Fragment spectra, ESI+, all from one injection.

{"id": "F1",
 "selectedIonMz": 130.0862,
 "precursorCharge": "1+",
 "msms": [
  {"mz": 56.050, "intensity": 13, "ion": "C3H6N+ (loss of C3H6O2)"},
  {"mz": 70.065, "intensity": 100, "ion": "C4H8N+ (loss of C2H4O2)"},
  {"mz": 70.942, "intensity": 6},
  {"mz": 71.049, "intensity": 4, "ion": "C4H7O+ (loss of C2H5NO)"},
  {"mz": 74.060, "intensity": 2},
  {"mz": 84.044, "intensity": 54, "ion": "C4H6NO+ (loss of C2H6O)"},
  {"mz": 84.081, "intensity": 43, "ion": "C5H10N+ (loss of CH2O2)"},
  {"mz": 88.908, "intensity": 3},
  {"mz": 88.952, "intensity": 2},
  {"mz": 97.008, "intensity": 8},
  {"mz": 102.055, "intensity": 2},
  {"mz": 111.968, "intensity": 3},
  {"mz": 112.087, "intensity": 3},
  {"mz": 130.086, "intensity": 58, "ion": "C6H12NO2+ (precursor)"}
]}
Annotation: Composition C6H12NO2+; not identified further. May be an in-source fragment. Estimated probability 0.99. Eluted at 163 s.

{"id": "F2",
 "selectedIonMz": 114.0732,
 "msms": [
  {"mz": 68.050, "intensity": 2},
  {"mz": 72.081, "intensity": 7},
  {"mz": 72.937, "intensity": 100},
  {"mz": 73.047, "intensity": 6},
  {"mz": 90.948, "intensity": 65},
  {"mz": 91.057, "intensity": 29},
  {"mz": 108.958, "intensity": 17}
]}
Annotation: Unassigned. Eluted at 208 s.

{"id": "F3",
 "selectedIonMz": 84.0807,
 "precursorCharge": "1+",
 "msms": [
  {"mz": 54.923, "intensity": 23},
  {"mz": 56.050, "intensity": 100, "ion": "C3H6N+ (loss of C2H4)"},
  {"mz": 64.897, "intensity": 20},
  {"mz": 84.081, "intensity": 96, "ion": "C5H10N+ (precursor)"}
]}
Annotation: Likely formula C5H9N ([M+H]+, ion C5H10N+). Estimated probability 0.98. Eluted at 229 s.
Ranked candidates for C5H9N [M+H]+: Pentanenitrile, CCCCC#N, p=31%; 2-Methylbutyronitrile, CCC(C)C#N, p=6%; 1-methyl-1-azaspiro[2.2]pentane, CN1CC12CC2, p=3%; not listed, p=60%

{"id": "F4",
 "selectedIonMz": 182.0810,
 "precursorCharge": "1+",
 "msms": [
  {"mz": 116.966, "intensity": 6},
  {"mz": 119.049, "intensity": 10, "ion": "C8H7O+ (loss of CH5NO2)"},
  {"mz": 123.044, "intensity": 24, "ion": "C7H7O2+ (loss of C2H5NO)"},
  {"mz": 136.076, "intensity": 100, "ion": "C8H10NO+ (loss of CH2O2)"},
  {"mz": 139.982, "intensity": 11},
  {"mz": 147.044, "intensity": 14, "ion": "C9H7O2+ (loss of H2O + NH3)"},
  {"mz": 165.055, "intensity": 63, "ion": "C9H9O3+ (loss of NH3)"},
  {"mz": 182.081, "intensity": 9, "ion": "C9H12NO3+ (precursor)"}
]}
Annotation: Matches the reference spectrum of Tyrosine. Formula C9H11NO3, ion [M+H]+, structure c1cc(CC(N)C(=O)O)ccc1O. Compound class: Carboxylic acids and derivatives. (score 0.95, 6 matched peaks). Eluted at 236 s.

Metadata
Species: Homo sapiens
Material: serum
Method: LC-MS/MS positive, data-dependent MS2 setting IE0
Title: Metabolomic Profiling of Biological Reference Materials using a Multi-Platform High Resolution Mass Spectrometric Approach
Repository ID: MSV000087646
